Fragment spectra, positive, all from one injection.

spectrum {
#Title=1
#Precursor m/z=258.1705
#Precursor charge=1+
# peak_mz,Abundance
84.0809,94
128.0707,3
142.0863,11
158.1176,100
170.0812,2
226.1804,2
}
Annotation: The ion is C13H24NO4+. Confidence 1.00. Eluted at 563 s.
Peak assignments: 84.0809 = C5H10N+; 142.0863 = C7H12NO2+; 158.1176 = C8H16NO2+

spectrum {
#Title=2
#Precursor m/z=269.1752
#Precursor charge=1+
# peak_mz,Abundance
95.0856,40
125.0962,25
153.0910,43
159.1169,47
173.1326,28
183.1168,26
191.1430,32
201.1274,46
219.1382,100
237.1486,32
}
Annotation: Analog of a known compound (CC(C(=O)O)=C1CCC2(C)CCC(=O)C(C)C2C1=O); mass difference +4.0313, +H4. 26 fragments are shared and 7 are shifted. So [M+H]+ of C15H24O4. The formula is firmer than the structure. Eluted at 564 s.
Peak assignments: 95.0856 = C7H11+; 125.0962 = C8H13O+; 159.1169 = C12H15+; 173.1326 = C13H17+ (C2H8O4 lost); 183.1168 = C14H15+ (CH10O4 lost); 191.1430 = C13H19O+ (C2H6O3 lost); 201.1274 = C14H17O+ (CH8O3 lost); 219.1382 = C14H19O2+ (CH6O2 lost); 237.1486 = C14H21O3+ (CH4O lost)

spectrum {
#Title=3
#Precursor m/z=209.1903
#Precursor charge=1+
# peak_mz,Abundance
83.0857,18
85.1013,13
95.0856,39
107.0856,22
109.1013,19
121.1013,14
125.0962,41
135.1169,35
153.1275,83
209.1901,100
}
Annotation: The ion is C14H25O+. Confidence 1.00. Eluted at 566 s.
Candidates for C14H26O2 [M+H-H2O]+, with the chance of each: 2,4,7,9-Tetramethyl-5-decyne-4,7-diol, CC(C)CC(C)(O)C#CC(C)(O)CC(C)C, p=30%; not listed, p=70%
Peak assignments: 83.0857 = C6H11+; 85.1013 = C6H13+; 95.0856 = C7H11+; 107.0856 = C8H11+; 109.1013 = C8H13+; 121.1013 = C9H13+ (C5H12O lost); 125.0962 = C8H13O+ (C6H12 lost); 135.1169 = C10H15+ (C4H10O lost); 153.1275 = C10H17O+ (C4H8 lost); 209.1901 = precursor

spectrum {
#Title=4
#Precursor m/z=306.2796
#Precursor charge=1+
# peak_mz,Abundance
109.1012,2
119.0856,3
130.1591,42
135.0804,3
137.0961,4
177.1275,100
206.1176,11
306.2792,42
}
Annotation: C20H36NO+; most likely C20H35NO as [M+H]+. No structure assigned. Class: Benzene and substituted derivatives. Confidence 0.78. Eluted at 569 s.
Candidates for C20H35NO [M+H]+, with the chance of each: 2-tert-butyl-6-[(dibutylamino)methyl]-4-methylphenol, CCCCN(CCCC)Cc1cc(C)cc(C(C)(C)C)c1O, p=34%; 2-tert-butyl-4-[(dibutylamino)methyl]-6-methylphenol, CCCCN(CCCC)Cc1cc(C)c(O)c(C(C)(C)C)c1, p=4%; not listed, p=62%
Peak assignments: 130.1591 = C8H20N+; 177.1275 = C12H17O+; 306.2792 = precursor

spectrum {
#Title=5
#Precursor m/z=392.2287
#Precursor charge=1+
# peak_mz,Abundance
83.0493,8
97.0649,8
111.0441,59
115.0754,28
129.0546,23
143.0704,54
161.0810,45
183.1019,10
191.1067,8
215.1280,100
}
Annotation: C18H34NO8+; most likely C18H30O8 as [M+NH4]+. No structure assigned. Confidence 0.97. Eluted at 569 s.
Candidates for C18H30O8 [M+NH4]+, with the chance of each: COC(=O)CCCCC(=O)OCCCCOC(=O)CCCCC(=O)OC, p=31%; not listed, p=69%
Peak assignments: 83.0493 = C5H7O+; 97.0649 = C6H9O+; 111.0441 = C6H7O2+; 115.0754 = C6H11O2+; 129.0546 = C6H9O3+; 143.0704 = C7H11O3+; 161.0810 = C7H13O4+; 183.1019 = C10H15O3+; 191.1067 = C12H15O2+; 215.1280 = C11H19O4+

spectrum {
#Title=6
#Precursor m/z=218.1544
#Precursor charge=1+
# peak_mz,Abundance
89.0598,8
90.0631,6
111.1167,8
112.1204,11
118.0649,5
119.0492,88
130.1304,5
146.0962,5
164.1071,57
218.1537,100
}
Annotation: C14H20NO+; most likely C14H19NO as [M+H]+. No structure assigned. Class: Benzene and substituted derivatives. Confidence 0.95. Eluted at 570 s.
Peak assignments: 111.1167 = C8H15+; 118.0649 = C8H8N+; 119.0492 = C8H7O+ (C6H13N lost); 146.0962 = C10H12N+ (C4H8O lost); 164.1071 = C10H14NO+ (C4H6 lost); 218.1537 = precursor

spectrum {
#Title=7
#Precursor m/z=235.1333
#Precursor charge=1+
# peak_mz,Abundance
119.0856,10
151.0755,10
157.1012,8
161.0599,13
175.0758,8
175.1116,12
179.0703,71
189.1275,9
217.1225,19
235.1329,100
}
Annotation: C14H19O3+; most likely C14H18O3 as [M+H]+. No structure assigned. Confidence 0.74. Eluted at 570 s.
Peak assignments: 119.0856 = C9H11+; 151.0755 = C9H11O2+ (C5H8O lost); 157.1012 = C12H13+ (C2H6O3 lost); 161.0599 = C10H9O2+ (C4H10O lost); 175.0758 = C11H11O2+ (C3H8O lost); 175.1116 = C12H15O+ (C2H4O2 lost); 179.0703 = C10H11O3+ (C4H8 lost); 189.1275 = C13H17O+ (CH2O2 lost); 217.1225 = C14H17O2+ (H2O lost); 235.1329 = precursor

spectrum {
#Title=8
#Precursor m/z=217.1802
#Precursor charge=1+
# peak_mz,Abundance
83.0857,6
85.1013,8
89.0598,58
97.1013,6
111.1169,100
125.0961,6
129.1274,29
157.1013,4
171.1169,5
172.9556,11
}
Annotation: C12H25O3+; most likely C12H24O3 as [M+H]+. No structure assigned. Confidence 0.97. Eluted at 572 s.
Peak assignments: 83.0857 = C6H11+; 85.1013 = C6H13+; 97.1013 = C7H13+; 111.1169 = C8H15+; 129.1274 = C8H17O+ (C4H8O2 lost)

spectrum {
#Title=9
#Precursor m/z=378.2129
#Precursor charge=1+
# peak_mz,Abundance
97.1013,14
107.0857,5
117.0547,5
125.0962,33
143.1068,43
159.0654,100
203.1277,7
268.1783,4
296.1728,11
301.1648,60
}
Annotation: C17H32NO8+; most likely C17H28O8 as [M+NH4]+. No structure assigned. Class: Glycerolipids. Confidence 1.00. Eluted at 572 s.
Peak assignments: 97.1013 = C7H13+; 107.0857 = C8H11+; 117.0547 = C5H9O3+; 125.0962 = C8H13O+; 143.1068 = C8H15O2+; 159.0654 = C7H11O4+; 203.1277 = C10H19O4+; 301.1648 = C15H25O6+ (C2H7NO2 lost)

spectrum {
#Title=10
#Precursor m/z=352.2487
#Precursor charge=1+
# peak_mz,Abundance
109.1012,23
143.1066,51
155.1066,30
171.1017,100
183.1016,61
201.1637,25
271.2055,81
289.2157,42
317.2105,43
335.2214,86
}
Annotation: C20H34NO4+; most likely C20H30O4 as [M+NH4]+. No structure assigned. Confidence 0.99. Eluted at 573 s.
Peak assignments: 109.1012 = C8H13+; 143.1066 = C8H15O2+; 155.1066 = C9H15O2+; 171.1017 = C9H15O3+; 183.1016 = C10H15O3+; 201.1637 = C15H21+; 271.2055 = C19H27O+ (CH7NO3 lost); 289.2157 = C19H29O2+ (CH5NO2 lost); 317.2105 = C20H29O3+ (H2O + NH3 lost); 335.2214 = C20H31O4+ (NH3 lost)

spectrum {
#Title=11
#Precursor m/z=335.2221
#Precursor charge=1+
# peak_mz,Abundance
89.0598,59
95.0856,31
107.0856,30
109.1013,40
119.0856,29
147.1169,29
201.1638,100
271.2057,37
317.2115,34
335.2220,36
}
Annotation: The ion is C20H31O4+. Confidence 1.00. Eluted at 574 s.
Peak assignments: 95.0856 = C7H11+; 107.0856 = C8H11+; 109.1013 = C8H13+; 119.0856 = C9H11+; 147.1169 = C11H15+; 201.1638 = C15H21+; 271.2057 = C19H27O+ (CH2O2 + H2O lost); 317.2115 = C20H29O3+ (H2O lost); 335.2220 = precursor

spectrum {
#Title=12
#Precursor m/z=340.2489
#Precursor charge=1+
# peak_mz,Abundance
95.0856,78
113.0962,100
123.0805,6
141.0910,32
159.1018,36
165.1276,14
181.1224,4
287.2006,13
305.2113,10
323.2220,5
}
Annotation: C19H34NO4+; most likely C19H30O4 as [M+NH4]+. No structure assigned. Confidence 0.98. Eluted at 574 s.
Peak assignments: 95.0856 = C7H11+; 113.0962 = C7H13O+; 123.0805 = C8H11O+; 141.0910 = C8H13O2+; 159.1018 = C8H15O3+; 165.1276 = C11H17O+; 181.1224 = C11H17O2+; 287.2006 = C19H27O2+ (2 H2O + NH3 lost); 305.2113 = C19H29O3+ (H2O + NH3 lost); 323.2220 = C19H31O4+ (NH3 lost)

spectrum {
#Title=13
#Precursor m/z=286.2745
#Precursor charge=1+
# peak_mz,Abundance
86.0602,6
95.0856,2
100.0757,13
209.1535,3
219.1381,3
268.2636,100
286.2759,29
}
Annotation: C17H36NO2+; most likely C17H35NO2 as [M+H]+. No structure assigned. Confidence 0.88. Eluted at 574 s.
Peak assignments: 86.0602 = C4H8NO+; 100.0757 = C5H10NO+; 268.2636 = C17H34NO+ (H2O lost); 286.2759 = precursor

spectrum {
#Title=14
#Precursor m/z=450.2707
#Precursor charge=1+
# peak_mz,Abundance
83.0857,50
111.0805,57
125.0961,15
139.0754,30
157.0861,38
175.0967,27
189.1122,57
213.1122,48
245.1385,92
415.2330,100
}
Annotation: C21H40NO9+; most likely C21H36O9 as [M+NH4]+. No structure assigned. Class: Glycerolipids. Confidence 1.00. Eluted at 575 s.
Peak assignments: 83.0857 = C6H11+; 111.0805 = C7H11O+; 125.0961 = C8H13O+; 139.0754 = C8H11O2+; 157.0861 = C8H13O3+; 175.0967 = C8H15O4+; 189.1122 = C9H17O4+; 213.1122 = C11H17O4+; 245.1385 = C12H21O5+; 415.2330 = C21H35O8+ (H2O + NH3 lost)

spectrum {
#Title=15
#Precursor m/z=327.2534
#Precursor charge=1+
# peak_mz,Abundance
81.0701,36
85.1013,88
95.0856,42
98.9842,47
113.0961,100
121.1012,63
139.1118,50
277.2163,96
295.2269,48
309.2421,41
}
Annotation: C19H35O4+; most likely C19H34O4 as [M+H]+. No structure assigned. Class: Fatty Acyls. Confidence 0.95. Eluted at 577 s.
Peak assignments: 81.0701 = C6H9+; 85.1013 = C6H13+; 95.0856 = C7H11+; 113.0961 = C7H13O+; 121.1012 = C9H13+; 139.1118 = C9H15O+; 277.2163 = C18H29O2+ (CH6O2 lost); 295.2269 = C18H31O3+ (CH4O lost); 309.2421 = C19H33O3+ (H2O lost)

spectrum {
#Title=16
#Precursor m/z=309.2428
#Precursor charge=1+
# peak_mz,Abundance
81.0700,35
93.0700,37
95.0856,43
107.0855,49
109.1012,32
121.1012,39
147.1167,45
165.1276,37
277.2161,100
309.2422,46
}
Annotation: The ion is C19H33O3+. Confidence 1.00. Possibly an in-source product of scan 15. Eluted at 577 s.
Peak assignments: 81.0700 = C6H9+; 93.0700 = C7H9+; 95.0856 = C7H11+; 107.0855 = C8H11+; 109.1012 = C8H13+; 121.1012 = C9H13+; 147.1167 = C11H15+; 165.1276 = C11H17O+; 277.2161 = C18H29O2+ (CH4O lost); 309.2422 = precursor

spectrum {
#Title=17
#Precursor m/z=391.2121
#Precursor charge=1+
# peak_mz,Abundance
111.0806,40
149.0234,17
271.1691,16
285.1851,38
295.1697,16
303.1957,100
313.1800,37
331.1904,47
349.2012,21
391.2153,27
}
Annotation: The ion is C22H31O6+. Confidence 1.00. Eluted at 578 s.
Peak assignments: 111.0806 = C7H11O+; 149.0234 = C8H5O3+; 271.1691 = C18H23O2+; 285.1851 = C19H25O2+; 295.1697 = C20H23O2+ (C2H8O4 lost); 303.1957 = C19H27O3+ (C3H4O3 lost); 313.1800 = C20H25O3+ (C2H6O3 lost); 331.1904 = C20H27O4+ (C2H4O2 lost); 349.2012 = C20H29O5+ (C2H2O lost); 391.2153 = precursor

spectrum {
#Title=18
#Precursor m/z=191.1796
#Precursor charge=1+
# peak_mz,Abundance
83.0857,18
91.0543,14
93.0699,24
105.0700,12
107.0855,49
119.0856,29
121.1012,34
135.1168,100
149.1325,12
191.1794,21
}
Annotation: The ion is C14H23+. Possibly formed in the source. Confidence 1.00. Eluted at 579 s.
Peak assignments: 83.0857 = C6H11+; 91.0543 = C7H7+; 93.0699 = C7H9+ (C7H14 lost); 105.0700 = C8H9+ (C6H14 lost); 107.0855 = C8H11+ (C6H12 lost); 119.0856 = C9H11+ (C5H12 lost); 121.1012 = C9H13+ (C5H10 lost); 135.1168 = C10H15+ (C4H8 lost); 149.1325 = C11H17+ (C3H6 lost); 191.1794 = precursor

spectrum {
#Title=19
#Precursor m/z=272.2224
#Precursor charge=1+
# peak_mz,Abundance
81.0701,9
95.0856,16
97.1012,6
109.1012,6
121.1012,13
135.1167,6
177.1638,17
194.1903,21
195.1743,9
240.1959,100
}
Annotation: The ion is C15H30NO3+. Confidence 1.00. Eluted at 579 s.
Peak assignments: 81.0701 = C6H9+; 95.0856 = C7H11+; 97.1012 = C7H13+; 109.1012 = C8H13+; 121.1012 = C9H13+; 135.1167 = C10H15+; 177.1638 = C13H21+ (C2H9NO3 lost); 194.1903 = C13H24N+ (C2H6O3 lost); 195.1743 = C13H23O+ (C2H7NO2 lost); 240.1959 = C14H26NO2+ (CH4O lost)

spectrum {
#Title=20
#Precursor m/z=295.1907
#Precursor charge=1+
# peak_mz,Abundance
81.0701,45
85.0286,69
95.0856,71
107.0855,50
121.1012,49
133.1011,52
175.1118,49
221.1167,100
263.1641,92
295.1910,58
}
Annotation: The ion is C17H27O4+. Confidence 0.99. Eluted at 580 s.
Peak assignments: 81.0701 = C6H9+; 85.0286 = C4H5O2+; 95.0856 = C7H11+; 107.0855 = C8H11+; 121.1012 = C9H13+; 133.1011 = C10H13+; 175.1118 = C12H15O+; 221.1167 = C13H17O3+ (C4H10O lost); 263.1641 = C16H23O3+ (CH4O lost); 295.1910 = precursor

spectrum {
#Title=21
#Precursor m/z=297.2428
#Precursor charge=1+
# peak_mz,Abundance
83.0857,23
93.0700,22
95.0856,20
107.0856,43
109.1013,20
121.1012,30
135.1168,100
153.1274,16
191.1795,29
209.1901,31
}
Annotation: The ion is C18H33O3+. Confidence 1.00. Eluted at 580 s.
Peak assignments: 83.0857 = C6H11+; 93.0700 = C7H9+; 95.0856 = C7H11+; 107.0856 = C8H11+; 109.1013 = C8H13+; 121.1012 = C9H13+; 135.1168 = C10H15+; 153.1274 = C10H17O+; 191.1795 = C14H23+; 209.1901 = C14H25O+ (C4H8O2 lost)

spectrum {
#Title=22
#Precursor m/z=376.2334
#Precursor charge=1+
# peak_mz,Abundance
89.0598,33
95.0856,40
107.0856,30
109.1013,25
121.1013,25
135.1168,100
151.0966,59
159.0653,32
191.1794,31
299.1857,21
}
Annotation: C18H34NO7+; most likely C18H30O7 as [M+NH4]+. No structure assigned. Confidence 0.84. Eluted at 581 s.
Peak assignments: 89.0598 = C4H9O2+; 95.0856 = C7H11+; 107.0856 = C8H11+; 109.1013 = C8H13+; 121.1013 = C9H13+; 135.1168 = C10H15+; 151.0966 = C6H15O4+; 159.0653 = C7H11O4+; 191.1794 = C14H23+; 299.1857 = C16H27O5+ (C2H7NO2 lost)

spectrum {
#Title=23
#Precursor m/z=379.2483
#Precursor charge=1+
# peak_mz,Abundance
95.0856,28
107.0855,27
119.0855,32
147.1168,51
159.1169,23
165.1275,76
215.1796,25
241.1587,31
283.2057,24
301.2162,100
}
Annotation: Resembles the [M+H-H2O]+ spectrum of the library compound (CC1CCC2(CO)C(C(=O)O)=CCCC2C1(C)CCC(CO)CCO, m/z 337.2373); the precursor differs by +C2H2O. (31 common, 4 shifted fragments) Ion formula C22H35O5+. The formula is firmer than the structure. Eluted at 582 s.
Peak assignments: 95.0856 = C7H11+; 107.0855 = C8H11+; 119.0855 = C9H11+; 147.1168 = C11H15+; 159.1169 = C12H15+; 165.1275 = C11H17O+; 283.2057 = C20H27O+ (C2H8O4 lost); 301.2162 = C20H29O2+ (C2H6O3 lost)

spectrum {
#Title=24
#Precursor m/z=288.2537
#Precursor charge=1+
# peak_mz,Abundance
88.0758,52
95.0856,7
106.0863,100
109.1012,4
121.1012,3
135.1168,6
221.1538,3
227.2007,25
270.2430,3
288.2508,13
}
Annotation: [M+H]+ of Lauryl diethanolamide (C16H33NO3); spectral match. C(C)CCCCCCCCCC(=O)N(CCO)CCO The spectrum does not place double bonds or branches. (Fatty Acyls). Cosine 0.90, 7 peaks. Eluted at 583 s.
Peak assignments: 88.0758 = C4H10NO+; 95.0856 = C7H11+; 106.0863 = C4H12NO2+; 109.1012 = C8H13+; 227.2007 = C14H27O2+ (C2H7NO lost); 270.2430 = C16H32NO2+ (H2O lost); 288.2508 = precursor

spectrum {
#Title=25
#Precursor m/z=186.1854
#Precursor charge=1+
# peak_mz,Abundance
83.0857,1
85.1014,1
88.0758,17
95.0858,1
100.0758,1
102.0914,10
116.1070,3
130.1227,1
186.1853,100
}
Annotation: The ion is C11H24NO+. Confidence 1.00. Eluted at 583 s.
Peak assignments: 83.0857 = C6H11+; 85.1014 = C6H13+; 88.0758 = C4H10NO+ (C7H14 lost); 95.0858 = C7H11+ (C4H13NO lost); 100.0758 = C5H10NO+ (C6H14 lost); 102.0914 = C5H12NO+ (C6H12 lost); 116.1070 = C6H14NO+ (C5H10 lost); 130.1227 = C7H16NO+ (C4H8 lost); 186.1853 = precursor

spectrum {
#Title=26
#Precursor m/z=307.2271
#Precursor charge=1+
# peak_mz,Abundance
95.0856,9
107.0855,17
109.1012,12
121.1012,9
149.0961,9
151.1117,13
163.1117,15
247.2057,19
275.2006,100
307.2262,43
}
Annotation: The ion is C19H31O3+. Confidence 1.00. Eluted at 584 s.
Peak assignments: 95.0856 = C7H11+; 107.0855 = C8H11+; 109.1012 = C8H13+; 121.1012 = C9H13+; 149.0961 = C10H13O+; 151.1117 = C10H15O+; 163.1117 = C11H15O+; 247.2057 = C17H27O+ (C2H4O2 lost); 275.2006 = C18H27O2+ (CH4O lost); 307.2262 = precursor

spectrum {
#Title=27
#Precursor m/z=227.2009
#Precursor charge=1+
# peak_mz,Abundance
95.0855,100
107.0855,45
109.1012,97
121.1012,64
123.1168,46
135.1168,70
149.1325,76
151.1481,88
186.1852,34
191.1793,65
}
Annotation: The ion is C14H27O2+. Confidence 1.00. Eluted at 584 s.
Peak assignments: 95.0855 = C7H11+; 107.0855 = C8H11+; 109.1012 = C8H13+; 121.1012 = C9H13+; 123.1168 = C9H15+; 149.1325 = C11H17+ (C3H10O2 lost); 151.1481 = C11H19+ (C3H8O2 lost); 191.1793 = C14H23+ (2 H2O lost)

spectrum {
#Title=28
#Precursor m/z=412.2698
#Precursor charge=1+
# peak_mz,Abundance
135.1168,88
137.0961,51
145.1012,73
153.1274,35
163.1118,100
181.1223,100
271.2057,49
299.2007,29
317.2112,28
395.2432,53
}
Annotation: C22H38NO6+; most likely C22H34O6 as [M+NH4]+. No structure assigned. Confidence 0.99. Eluted at 585 s.
Peak assignments: 135.1168 = C10H15+; 137.0961 = C9H13O+; 145.1012 = C11H13+; 153.1274 = C10H17O+; 163.1118 = C11H15O+; 181.1223 = C11H17O2+; 271.2057 = C19H27O+; 299.2007 = C20H27O2+; 317.2112 = C20H29O3+ (C2H9NO3 lost); 395.2432 = C22H35O6+ (NH3 lost)

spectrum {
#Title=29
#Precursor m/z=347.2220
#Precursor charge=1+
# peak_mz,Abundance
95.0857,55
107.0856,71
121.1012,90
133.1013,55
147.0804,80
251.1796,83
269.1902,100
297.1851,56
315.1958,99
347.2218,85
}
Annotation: C21H31O4+; most likely C21H30O4 as [M+H]+. No structure assigned. Confidence 0.85. Eluted at 586 s.
Peak assignments: 95.0857 = C7H11+; 107.0856 = C8H11+; 121.1012 = C9H13+; 133.1013 = C10H13+; 147.0804 = C10H11O+; 251.1796 = C19H23+ (C2H8O4 lost); 269.1902 = C19H25O+ (C2H6O3 lost); 297.1851 = C20H25O2+ (CH6O2 lost); 315.1958 = C20H27O3+ (CH4O lost); 347.2218 = precursor

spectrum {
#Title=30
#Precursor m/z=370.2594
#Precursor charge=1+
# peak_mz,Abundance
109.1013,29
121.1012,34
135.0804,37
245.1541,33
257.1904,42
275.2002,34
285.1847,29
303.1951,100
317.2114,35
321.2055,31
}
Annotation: C20H36NO5+; most likely C20H32O5 as [M+NH4]+. No structure assigned. Confidence 0.98. Eluted at 586 s.
Peak assignments: 109.1013 = C8H13+; 121.1012 = C9H13+; 135.0804 = C9H11O+; 257.1904 = C18H25O+; 275.2002 = C18H27O2+ (C2H9NO3 lost); 285.1847 = C19H25O2+ (CH11NO3 lost); 303.1951 = C19H27O3+ (CH9NO2 lost); 317.2114 = C20H29O3+ (2 H2O + NH3 lost); 321.2055 = C19H29O4+ (CH7NO lost)

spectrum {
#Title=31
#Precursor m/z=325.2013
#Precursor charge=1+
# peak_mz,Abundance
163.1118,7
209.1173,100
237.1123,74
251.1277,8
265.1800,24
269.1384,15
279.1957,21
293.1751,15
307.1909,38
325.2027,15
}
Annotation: The ion is C18H29O5+. Confidence 0.97. Eluted at 586 s.
Peak assignments: 163.1118 = C11H15O+; 209.1173 = C12H17O3+; 237.1123 = C13H17O4+ (C5H12O lost); 251.1277 = C14H19O4+ (C4H10O lost); 265.1800 = C16H25O3+ (C2H4O2 lost); 269.1384 = C14H21O5+ (C4H8 lost); 279.1957 = C17H27O3+ (CH2O2 lost); 293.1751 = C17H25O4+ (CH4O lost); 307.1909 = C18H27O4+ (H2O lost); 325.2027 = precursor

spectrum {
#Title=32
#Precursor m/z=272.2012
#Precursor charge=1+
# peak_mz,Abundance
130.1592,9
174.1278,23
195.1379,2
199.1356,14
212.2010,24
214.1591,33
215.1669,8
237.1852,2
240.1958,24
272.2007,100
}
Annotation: The ion is C18H26NO+. Confidence 0.95. Eluted at 586 s.
Peak assignments: 130.1592 = C8H20N+; 174.1278 = C12H16N+ (C6H10O lost); 199.1356 = C14H17N+•; 214.1591 = C15H20N+ (C3H6O lost); 215.1669 = C15H21N+•; 272.2007 = precursor

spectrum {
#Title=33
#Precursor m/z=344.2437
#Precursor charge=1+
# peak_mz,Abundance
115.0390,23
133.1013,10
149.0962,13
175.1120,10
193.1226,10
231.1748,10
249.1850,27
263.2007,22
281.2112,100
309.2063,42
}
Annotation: The ion is C18H34NO5+. Confidence 1.00. Eluted at 588 s.
Peak assignments: 115.0390 = C5H7O3+; 133.1013 = C10H13+; 149.0962 = C10H13O+; 175.1120 = C12H15O+; 231.1748 = C16H23O+; 249.1850 = C16H25O2+ (C2H9NO3 lost); 263.2007 = C17H27O2+ (CH7NO3 lost); 281.2112 = C17H29O3+ (CH5NO2 lost); 309.2063 = C18H29O4+ (H2O + NH3 lost)

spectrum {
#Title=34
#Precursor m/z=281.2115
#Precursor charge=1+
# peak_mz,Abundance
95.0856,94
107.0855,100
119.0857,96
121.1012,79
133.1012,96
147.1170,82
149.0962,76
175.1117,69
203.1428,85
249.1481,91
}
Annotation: The ion is C17H29O3+. Confidence 0.97. Eluted at 588 s.
Peak assignments: 95.0856 = C7H11+; 107.0855 = C8H11+; 119.0857 = C9H11+; 121.1012 = C9H13+; 133.1012 = C10H13+; 147.1170 = C11H15+; 149.0962 = C10H13O+; 203.1428 = C14H19O+ (C3H10O2 lost)

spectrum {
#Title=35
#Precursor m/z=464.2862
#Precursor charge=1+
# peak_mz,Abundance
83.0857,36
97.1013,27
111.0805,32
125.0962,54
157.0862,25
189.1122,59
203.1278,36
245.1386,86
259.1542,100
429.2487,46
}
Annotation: C22H42NO9+; most likely C22H38O9 as [M+NH4]+. No structure assigned. Confidence 0.96. Eluted at 589 s.
Candidates for C22H38O9 [M+NH4]+, with the chance of each: COC(=O)CCCCCCCC(=O)OCC(O)COC(=O)CCCCCCCC(=O)O (in silico), p=5%; COC(=O)CCCCCCCC(=O)OC(CO)COC(=O)CCCCCCCC(=O)O (in silico), p=4%; COC(=O)CCCCCCCC(=O)OCC(CO)OC(=O)CCCCCCCC(=O)O (in silico), p=4%; not listed, p=87%
Peak assignments: 83.0857 = C6H11+; 97.1013 = C7H13+; 111.0805 = C7H11O+; 125.0962 = C8H13O+; 157.0862 = C8H13O3+; 189.1122 = C9H17O4+; 203.1278 = C10H19O4+; 245.1386 = C12H21O5+; 259.1542 = C13H23O5+; 429.2487 = C22H37O8+ (H2O + NH3 lost)

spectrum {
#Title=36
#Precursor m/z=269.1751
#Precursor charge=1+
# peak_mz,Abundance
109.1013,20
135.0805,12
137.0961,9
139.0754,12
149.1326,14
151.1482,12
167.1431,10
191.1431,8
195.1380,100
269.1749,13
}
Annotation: C15H25O4+; most likely C15H24O4 as [M+H]+. No structure assigned. Confidence 0.91. Eluted at 589 s.
Peak assignments: 109.1013 = C8H13+; 135.0805 = C9H11O+; 137.0961 = C9H13O+; 139.0754 = C8H11O2+; 149.1326 = C11H17+; 151.1482 = C11H19+; 167.1431 = C11H19O+; 191.1431 = C13H19O+ (C2H6O3 lost); 195.1380 = C12H19O2+ (C3H6O2 lost); 269.1749 = precursor

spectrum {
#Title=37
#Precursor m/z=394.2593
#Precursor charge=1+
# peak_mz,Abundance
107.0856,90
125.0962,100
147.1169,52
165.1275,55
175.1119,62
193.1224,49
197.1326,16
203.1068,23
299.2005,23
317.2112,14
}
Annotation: C22H36NO5+; most likely C22H32O5 as [M+NH4]+. No structure assigned. Confidence 0.99. Eluted at 591 s.
Peak assignments: 107.0856 = C8H11+; 125.0962 = C8H13O+; 147.1169 = C11H15+; 165.1275 = C11H17O+; 175.1119 = C12H15O+; 193.1224 = C12H17O2+; 197.1326 = C15H17+; 203.1068 = C13H15O2+; 299.2005 = C20H27O2+ (C2H9NO3 lost); 317.2112 = C20H29O3+ (C2H7NO2 lost)

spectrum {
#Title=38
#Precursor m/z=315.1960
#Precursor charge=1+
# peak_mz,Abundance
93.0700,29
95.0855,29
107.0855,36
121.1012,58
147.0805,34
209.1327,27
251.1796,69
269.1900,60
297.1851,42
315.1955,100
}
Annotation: The ion is C20H27O3+. Confidence 1.00. Eluted at 591 s.
Peak assignments: 93.0700 = C7H9+; 95.0855 = C7H11+; 107.0855 = C8H11+; 121.1012 = C9H13+; 147.0805 = C10H11O+; 209.1327 = C16H17+; 251.1796 = C19H23+ (CH2O2 + H2O lost); 269.1900 = C19H25O+ (CH2O2 lost); 297.1851 = C20H25O2+ (H2O lost); 315.1955 = precursor

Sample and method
Source given for the study: environmental samples
Mass spectrometer: Q Exactive
Preparation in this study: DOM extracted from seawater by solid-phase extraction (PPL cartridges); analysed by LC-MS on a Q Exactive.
Sample: extract: solid-phase extraction (PPL); setting: coral reef; method: Q Exactive LC-MS; material: coral reef seawater dissolved organic matter
Title: DOM - Curacao Coral Reef
Accession: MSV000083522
